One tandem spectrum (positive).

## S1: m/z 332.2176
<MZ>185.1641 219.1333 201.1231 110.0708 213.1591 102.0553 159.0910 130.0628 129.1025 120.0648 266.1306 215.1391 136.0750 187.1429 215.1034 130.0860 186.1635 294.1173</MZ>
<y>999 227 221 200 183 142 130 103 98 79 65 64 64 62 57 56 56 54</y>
<assignment>"C10H21N2O+" "C9H19N2O4+" "C9H17N2O3+" "C5H8N3+" "C11H21N2O2+" "C4H8NO2+" "C10H11N2+" "" "C6H13N2O+" "C4H10NO3+" "" "" "C8H10NO+" "C9H19N2O2+" "" "C6H12NO2+" "" ""</assignment>
Ion C15H30N3O5+, likely [M+H]+ of C15H29N3O5; structure open. RT 3.0 min.
Ranked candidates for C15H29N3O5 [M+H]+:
  Leu-Val-Thr, CC(C)CC(N)C(=O)NC(C(=O)NC(C(=O)O)C(C)O)C(C)C, p=6%
  Ile-Val-Thr, CCC(C)C(N)C(=O)NC(C(=O)NC(C(=O)O)C(C)O)C(C)C, p=5%
  not listed, p=89%

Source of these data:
MS platform: maXis
Preparation in this study: Supernatant freeze-dried, extracted with methanol-water (4:1); UPLC C18 Kinetex 1.7 um 50x2.1 mm, maXis Q-TOF, ESI positive.
Run details: medium: BHI broth, anaerobic; time: day 7; extract: methanol-water (4:1); run type: medium control
Data set: C.acnes and S.aureus BHI coculture
